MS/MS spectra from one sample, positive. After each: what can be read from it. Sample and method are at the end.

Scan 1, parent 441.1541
+++ over 30% | 149.0235 [C8H5O3+]
++ 5 to 30% | 69.0698 [C5H9+] 189.0548 [C11H9O3+] 217.0860 [C13H13O3+] 235.0966 [C13H15O4+] 383.1129 [C21H19O7+ (loss of C3H6O)] 401.1234 [C21H21O8+ (loss of C3H4)]
+ up to 5% | 207.0654
-> Ion formula C24H25O8+; adduct and structure open. Likely class: Benzene and substituted derivatives. Observed at 985 s.

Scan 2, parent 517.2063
+++ over 30% | 149.0233 [C8H5O3+]
++ 5 to 30% | 189.0545 [C11H9O3+] 207.0650 [C11H11O4+] 217.0859 [C13H13O3+] 235.0965 [C13H15O4+] 253.1069 [C13H17O5+] 293.1379 [C16H21O5+] 383.1122 [C21H19O7+] 401.1228 [C21H21O8+]
+ up to 5% | 69.0697 [C5H9+] 167.0338 355.0850 373.0891 441.1542 [C24H25O8+ (loss of C3H8O2)]
-> Best ion formula, uncertain: C27H33O10+. Observed at 985 s.

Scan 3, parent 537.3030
+++ over 30% | 429.2610 [C24H38NaO5+] 519.2927 [C27H44NaO8+ (loss of H2O)]
++ 5 to 30% | 303.1923 [C17H28NaO3+] 309.1308 [C14H22NaO6+] 321.2028 [C17H30NaO4+] 385.2714 [C23H38NaO3+] 393.1884 [C19H30NaO7+] 411.1984 [C19H32NaO8+] 430.2642 447.2716 [C24H40NaO6+ (loss of C3H6O3)] 520.2960 537.3027 [C27H46NaO9+ (precursor)]
+ up to 5% | 239.0890 [C10H16NaO5+] 303.1566 [C16H24NaO4+] 321.1669 [C16H26NaO5+] 322.2065 394.1915 433.2193 [C22H34NaO7+]
-> Likely formula C27H46O9 ([M+Na]+, ion C27H46NaO9+). Observed at 988 s.

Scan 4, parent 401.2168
+++ over 30% | 129.0547 [C6H9O3+] 147.0654 [C6H11O4+] 201.1123 [C10H17O4+]
++ 5 to 30% | 83.0490 [C5H7O+] 101.0596 [C5H9O2+] 111.0440 [C6H7O2+] 183.1017 [C10H15O3+] 202.1157
+ up to 5% | 55.0541 130.0579 137.0962 165.0912 255.1593 [C14H23O4+] 273.1699 [C14H25O5+] 401.2176 [C20H33O8+ (precursor)]
-> Ion formula C20H33O8+; adduct and structure open. Likely class: Carboxylic acids and derivatives. Observed at 994 s.

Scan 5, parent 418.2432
+++ over 30% | 201.1121 [C10H17O4+] 359.0338 401.2171 [C20H33O8+ (loss of NH3)]
++ 5 to 30% | 101.0596 [C5H9O2+] 111.0440 [C6H7O2+] 129.0546 [C6H9O3+] 147.0652 [C6H11O4+] 183.1016 [C10H15O3+] 255.1593 [C14H23O4+] 273.1699 [C14H25O5+] 360.0368
+ up to 5% | 165.0910 358.0376
-> Ion formula C20H36NO8+; adduct and structure open. Observed at 997 s.

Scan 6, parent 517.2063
+++ over 30% | 149.0232 [C8H5O3+]
++ 5 to 30% | 69.0697 [C5H9+] 189.0544 [C11H9O3+] 207.0652 [C11H11O4+] 217.0860 [C13H13O3+] 235.0963 [C13H15O4+] 253.1068 [C13H17O5+] 293.1385 [C16H21O5+] 383.1119 [C21H19O7+] 401.1223 [C21H21O8+] 441.1539 [C24H25O8+ (loss of C3H8O2)]
+ up to 5% | 167.0333
-> Best ion formula, uncertain: C27H33O10+. Observed at 1000 s.

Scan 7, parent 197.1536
+++ over 30% | 141.0910 [C8H13O2+ (loss of C4H8)] 197.1536 [C12H21O2+ (precursor)]
++ 5 to 30% | 57.0697 [C4H9+]
+ up to 5% | 83.0490 95.0853 127.0753 [C7H11O2+ (loss of C5H10)]
-> Ion formula C12H21O2+; adduct and structure open. Observed at 1010 s.

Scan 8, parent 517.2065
+++ over 30% | 149.0234 [C8H5O3+]
++ 5 to 30% | 69.0697 [C5H9+] 189.0547 [C11H9O3+] 207.0652 [C11H11O4+] 217.0859 [C13H13O3+] 235.0965 [C13H15O4+] 383.1131 [C21H19O7+] 401.1230 [C21H21O8+] 441.1541 [C24H25O8+ (loss of C3H8O2)]
+ up to 5% | 59.0490 167.0339
-> Best ion formula, uncertain: C27H33O10+. Observed at 1011 s.

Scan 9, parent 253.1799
+++ over 30% | 141.0546 [C7H9O3+] 197.1172 [C11H17O3+ (loss of C4H8)]
++ 5 to 30% | 123.0439 [C7H7O2+] 179.1067 [C11H15O2+ (loss of C4H10O)]
+ up to 5% | 57.0697 97.0282 [C5H5O2+] 151.1118 253.1802 [C15H25O3+ (precursor)]
-> Likely formula C15H24O3 ([M+H]+, ion C15H25O3+). Observed at 1018 s.
Candidates for C15H24O3 [M+H]+, with the chance of each: 9% 5,7-ditert-butyl-8-oxabicyclo[3.2.1]octane-3,6-dione, CC(C)(C)C1C(=O)C2(C(C)(C)C)CC(=O)CC1O2; 4% CC(C)(C)CC(=O)C=CC=CC(=O)OC(C)(C)C (in silico); 87% something else

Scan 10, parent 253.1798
+++ over 30% | 141.0547 [C7H9O3+] 197.1174 [C11H17O3+ (loss of C4H8)]
++ 5 to 30% | 123.0441 [C7H7O2+] 179.1068 [C11H15O2+ (loss of C4H10O)]
+ up to 5% | 57.0697 97.0283 [C5H5O2+] 99.0440 151.1119 253.1760
-> Likely formula C15H24O3 ([M+H]+, ion C15H25O3+). Observed at 1020 s.
Candidates for C15H24O3 [M+H]+, with the chance of each: 9% 5,7-ditert-butyl-8-oxabicyclo[3.2.1]octane-3,6-dione, CC(C)(C)C1C(=O)C2(C(C)(C)C)CC(=O)CC1O2; 4% CC(C)(C)CC(=O)C=CC=CC(=O)OC(C)(C)C (in silico); 87% something else

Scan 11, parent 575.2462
+++ over 30% | 321.1698 [C18H25O5+] 361.1622 [C18H26NaO6+] 459.1627 [C22H28NaO9+] 575.2460 [C28H40NaO11+ (precursor)]
++ 5 to 30% | 149.0260 167.0338 [C8H7O4+] 217.0860 [C13H13O3+] 225.0732 [C9H14NaO5+] 253.1072 [C13H17O5+] 255.0841 [C10H16NaO6+] 322.1732 362.1660 373.0897 [C17H18NaO8+] 460.1660 489.1727 [C23H30NaO10+ (loss of C5H10O)]
+ up to 5% | 104.1097 235.0965 254.1110
-> Likely formula C28H40O11 ([M+Na]+, ion C28H40NaO11+). Observed at 1020 s.

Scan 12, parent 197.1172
+++ over 30% | 141.0547 [C7H9O3+ (loss of C4H8)] 179.1068 [C11H15O2+ (loss of H2O)] 197.1175 [C11H17O3+ (precursor)]
++ 5 to 30% | 57.0697 [C4H9+] 95.0490 [C6H7O+] 97.0283 [C5H5O2+] 99.0439 [C5H7O2+ (loss of C6H10O)] 123.0441 [C7H7O2+ (loss of C4H10O)] 137.0962 [C9H13O+ (loss of C2H4O2)] 141.0911 [C8H13O2+ (loss of C3H4O)] 151.1118 [C10H15O+ (loss of CH2O2)]
+ up to 5% | 81.0334 [C5H5O+] 107.0855 109.1012 113.0596 [C6H9O2+ (loss of C5H8O)] 161.0961
-> Ion formula C11H17O3+; adduct and structure open. Observed at 1021 s.

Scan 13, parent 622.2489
+++ over 30% | 117.0544 [C5H9O3+] 149.0233 [C8H5O3+] 163.0389 [C9H7O3+] 193.0495 [C10H9O4+] 217.0857 [C13H13O3+] 341.0656 [C18H13O7+]
++ 5 to 30% | 69.0695 [C5H9+] 199.0756 [C13H11O2+] 207.0651 [C11H11O4+] 255.0863 [C12H15O6+] 261.1121 [C15H17O4+] 283.0815 [C13H15O7+] 323.1479 [C17H23O6+] 351.1434 [C18H23O7+] 385.0913 [C20H17O8+] 415.1381 [C22H23O8+] 471.1643 [C25H27O9+] 543.2027
-> Likely formula C30H36O13 ([M+NH4]+, ion C30H40NO13+). Likely class: Carboxylic acids and derivatives. Observed at 1028 s.

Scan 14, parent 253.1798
+++ over 30% | 141.0547 [C7H9O3+] 197.1173 [C11H17O3+ (loss of C4H8)]
++ 5 to 30% | 123.0441 [C7H7O2+] 179.1068 [C11H15O2+ (loss of C4H10O)] 253.1794 [C15H25O3+ (precursor)]
+ up to 5% | 57.0697 [C4H9+] 95.0493 97.0282 [C5H5O2+] 133.1014 137.0960 151.1120 [C10H15O+] 153.0909 165.0549 179.1436 [C12H19O+ (loss of C3H6O2)] 193.1221 208.0971 211.1118 211.1477
-> Ion formula C15H25O3+; adduct and structure open. Observed at 1031 s.

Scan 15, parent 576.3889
+++ over 30% | 67.0539 [C5H7+] 73.0282 [C3H5O2+] 79.0540 [C6H7+] 81.0698 [C6H9+] 91.0540 [C7H7+] 93.0696 [C7H9+] 94.0729 95.0855 [C7H11+] 104.1068 [C5H14NO+] 105.0697 [C8H9+] 107.0853 [C8H11+] 117.0696 [C9H9+] 119.0852 [C9H11+] 131.0855 [C10H11+] 133.1009 [C10H13+] 145.1013 [C11H13+] 192.1240 [C8H18NO4+] 414.2708
-> Ion formula C33H54NO7+; adduct and structure open. Observed at 1036 s.

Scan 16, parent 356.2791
+++ over 30% | 140.1070 [C8H14NO+] 158.1177 [C8H16NO2+] 176.1282 [C8H18NO3+]
++ 5 to 30% | 95.0854 99.0802 123.0806 [C8H11O+] 141.0910 296.2580 338.2691 [C20H36NO3+ (loss of H2O)]
+ up to 5% | 81.0697 98.0599 98.0963 168.1382 [C10H18NO+] 186.1491 [C10H20NO2+] 356.2834 [C20H38NO4+ (precursor)]
-> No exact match. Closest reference: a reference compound, CC(C)CC1NC(=O)CCCCCCCC(C)OC(=O)CC1O ([M+H]+ 328.2482), shifted by +28.0313 (+C2H4). Likely C20H37NO4, observed as [M+H]+. The formula is firmer than the structure. Observed at 1053 s.

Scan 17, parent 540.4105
+++ over 30% | 57.0333 [C3H5O+] 59.0489 [C3H7O+] 81.0695 [C6H9+] 99.0802 [C6H11O+] 115.0752 [C6H11O2+] 157.1221 [C9H17O2+]
++ 5 to 30% | 69.0699 [C5H9+] 75.0440 [C3H7O2+] 79.0541 [C6H7+] 97.0646 [C6H9O+] 101.0960 [C6H13O+] 116.0704 117.0906 [C6H13O2+] 149.0232 [C8H5O3+] 158.1259 184.0728
+ up to 5% | 116.0787 175.1328
-> Likely formula C27H54O9 ([M+NH4]+, ion C27H58NO9+). Likely class: Organooxygen compounds. Observed at 1062 s.
Candidates for C27H54O9 [M+NH4]+, with the chance of each: 19% C=CCOCC(C)OCC(C)OCC(C)OCC(C)OCC(C)OCC(C)OCC(C)OCC(C)O (in silico); 3% C=CCOC(C)COC(C)COC(C)COC(C)COC(C)COC(C)COC(C)COC(C)CO (in silico); 78% something else

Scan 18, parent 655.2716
+++ over 30% | 149.0233 [C8H5O3+] 305.0995 [C14H18NaO6+] 403.1729 [C20H28NaO7+] 539.1886 [C27H32NaO10+] 655.2728 [C33H44NaO12+ (precursor)]
++ 5 to 30% | 104.1088 193.0495 [C10H9O4+] 207.0659 [C11H11O4+] 217.0861 [C13H13O3+] 306.1020 373.1625 [C19H26NaO6+] 404.1769 540.1913 569.2028
+ up to 5% | 184.0746 189.0552 [C11H9O3+] 351.1805 [C19H27O6+] 453.1140 [C22H22NaO9+]
-> Likely formula C33H44O12 ([M+Na]+, ion C33H44NaO12+). Observed at 1083 s.

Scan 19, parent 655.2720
+++ over 30% | 149.0233 [C8H5O3+] 305.0991 [C14H18NaO6+] 403.1724 [C20H28NaO7+] 539.1876 [C27H32NaO10+]
++ 5 to 30% | 184.0718 189.0534 193.0491 [C10H9O4+] 199.0750 [C13H11O2+] 207.0641 217.0854 [C13H13O3+] 306.1031 373.1609 [C19H26NaO6+] 404.1749 569.2156
+ up to 5% | 69.0695 [C5H9+] 104.1064 253.1059 453.1228
-> Likely formula C33H44O12 ([M+Na]+, ion C33H44NaO12+). Observed at 1085 s.

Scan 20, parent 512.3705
+++ over 30% | 104.1068 [C5H14NO+] 184.0733 [C5H15NO4P+]
++ 5 to 30% | 86.0962 [C5H12N+] 124.9997 [C2H6O4P+]
+ up to 5% | 60.0806 105.1099 181.0261
-> Ion formula C25H55NO7P+; adduct and structure open. Likely class: Glycerophospholipids. Observed at 1086 s.

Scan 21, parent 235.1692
+++ over 30% | 235.1696 [C15H23O2+ (precursor)]
++ 5 to 30% | 179.1070 [C11H15O2+ from *c1cc(C=O)cc(C(C)(C)C)c1O]
+ up to 5% | 57.0698 [C4H9+ from *C(C)(C)C] 123.0441 180.1103 219.1384
-> [M+H]+ of C15H22O2: 3,5-Ditert-butyl-4-hydroxybenzaldehyde, CC(C)(C)c1cc(C=O)cc(C(C)(C)C)c1O. Observed at 1108 s.
Candidates for C15H22O2 [M+H]+, with the chance of each: 91% 3,5-Ditert-butyl-4-hydroxybenzaldehyde, CC(C)(C)c1cc(C=O)cc(C(C)(C)C)c1O; 5% 3,5-Di-tert-butylsalicylaldehyde, CC(C)(C)c1cc(C=O)c(O)c(C(C)(C)C)c1; 4% something else

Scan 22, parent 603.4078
+++ over 30% | 561.3622 [C27H54NaO10+ (loss of C3H6)] 562.3653
-> Ion formula C30H60NaO10+; adduct and structure open. Likely class: Organooxygen compounds. Another ion of the same compound would help confirm this. Observed at 1109 s.

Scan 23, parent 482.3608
+++ over 30% | 104.1069 [C5H14NO+] 184.0735 [C5H15NO4P+]
++ 5 to 30% | 86.0963 [C5H12N+] 124.9999 [C2H6O4P+]
+ up to 5% | 105.1101 482.3607 [C24H53NO6P+ (precursor)]
-> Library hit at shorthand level: LPC O-16:0 | C24H52NO6P | [M+H]+. Belongs to ether lysophosphatidylcholine. Observed at 1111 s.

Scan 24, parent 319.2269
+++ over 30% | 255.2114 [C19H27+ (loss of CH2O2 + H2O)] 319.2278 [C20H31O3+ (precursor)]
++ 5 to 30% | 109.1013 [C8H13+] 139.0757 [C8H11O2+] 147.1172 [C11H15+] 149.0965 [C10H13O+] 165.1278 [C11H17O+] 191.1435 [C13H19O+] 195.1020 217.1593 [C15H21O+] 245.2272 [C18H29+ (loss of C2H2O3)] 256.2147 273.2220 [C19H29O+ (loss of CH2O2)] 274.2253 301.2170 [C20H29O2+ (loss of H2O)]
+ up to 5% | 163.1485 [C12H19+] 199.1485 [C15H19+] 203.1436 [C14H19O+]
-> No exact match. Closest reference: 7-hydroxy-1,4a-dimethyl-9-oxo-7-propan-2-yl-2,3,4,4b,5,6,10,10a-octahydrophenanthrene-1-carboxylic acid, CC(C)C1(O)C=C2C(=O)CC3C(C)(C(=O)O)CCCC3(C)C2CC1 ([M+H-H2O]+ 317.2111), shifted by +2.0157 (+H2). Ion formula C20H31O3+. Suggests two more hydrogens (a reduced form). The scaffold is a hypothesis. Observed at 1114 s.

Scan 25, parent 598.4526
+++ over 30% | 57.0333 [C3H5O+] 59.0490 [C3H7O+] 99.0804 [C6H11O+] 115.0753 [C6H11O2+] 157.1223 [C9H17O2+]
++ 5 to 30% | 52.0478 75.0441 [C3H7O2+] 81.0701 [C6H9+] 97.0651 [C6H9O+] 117.0914 [C6H13O2+] 225.8830 278.2650 329.8826 349.6978 359.9803 369.2476 [C17H37O8+] 431.8038 507.1283
-> Likely formula C30H60O10 ([M+NH4]+, ion C30H64NO10+). Likely class: Organooxygen compounds. Observed at 1115 s.
Candidates for C30H60O10 [M+NH4]+, with the chance of each: 18% C=CCOCC(C)OCC(C)OCC(C)OCC(C)OCC(C)OCC(C)OCC(C)OCC(C)OCC(C)O (in silico); 5% C=CCOC(C)COC(C)COC(C)COC(C)COC(C)COC(C)COC(C)COC(C)COC(C)CO (in silico); 77% something else

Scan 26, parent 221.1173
+++ over 30% | 165.0549 [C9H9O3+ (loss of C4H8)] 179.1069 [C11H15O2+ (loss of C2H2O)] 221.1174 [C13H17O3+ (precursor)]
++ 5 to 30% | 137.0600 [C8H9O2+ (loss of C5H8O)] 161.0965 [C11H13O+ (loss of C2H4O2)] 193.1226 [C12H17O2+ (loss of CO)] 203.1070 [C13H15O2+ (loss of H2O)]
+ up to 5% | 57.0698 166.0583 175.1121 180.1102
-> Ion formula C13H17O3+; adduct and structure open. Observed at 1117 s.

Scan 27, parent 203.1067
+++ over 30% | 161.0963 [C11H13O+ (loss of C2H2O)] 203.1068 [C13H15O2+ (precursor)]
++ 5 to 30% | 175.1119 [C12H15O+ (loss of CO)]
+ up to 5% | 162.0995
-> Ion formula C13H15O2+; adduct and structure open. Observed at 1118 s.

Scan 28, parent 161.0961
+++ over 30% | 161.0963 [C11H13O+ (precursor)]
++ 5 to 30% | 105.0699 [C8H9+ (loss of C3H4O)] 133.1013 [C10H13+ (loss of CO)] 146.0729 [C10H10O+•]
+ up to 5% | 91.0542 [C7H7+ (loss of C4H6O)] 93.0698 [C7H9+ (loss of C4H4O)] 117.0700 [C9H9+ (loss of C2H4O)] 118.0778 119.0856 [C9H11+ (loss of C2H2O)] 121.0649 [C8H9O+ (loss of C3H4)] 128.0620 131.0856 [C10H11+ (loss of CH2O)] 133.0651 [C9H9O+ (loss of C2H4)] 143.0860 [C11H11+ (loss of H2O)]
-> Ion formula C11H13O+; adduct and structure open. Observed at 1120 s.

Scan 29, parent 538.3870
+++ over 30% | 104.1083 184.0735 [C5H15NO4P+]
++ 5 to 30% | 86.0976 124.9998 [C2H6O4P+]
+ up to 5% | 86.0924 181.0263
-> LPC 19:0, C27H56NO7P, [M+H]+; lysophosphatidylcholine by its class-specific fragments. Observed at 1125 s.

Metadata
Source given for the study: environmental samples
Mass spectrometer: Q Exactive
Preparation in this study: Solid-phase extraction (PPL) of seawater and microlayer samples, then untargeted LC-MS/MS on a Q Exactive.
Extract: solid-phase extraction (PPL)
Material: total organic matter
Setting: seaspray mesocosm
Title: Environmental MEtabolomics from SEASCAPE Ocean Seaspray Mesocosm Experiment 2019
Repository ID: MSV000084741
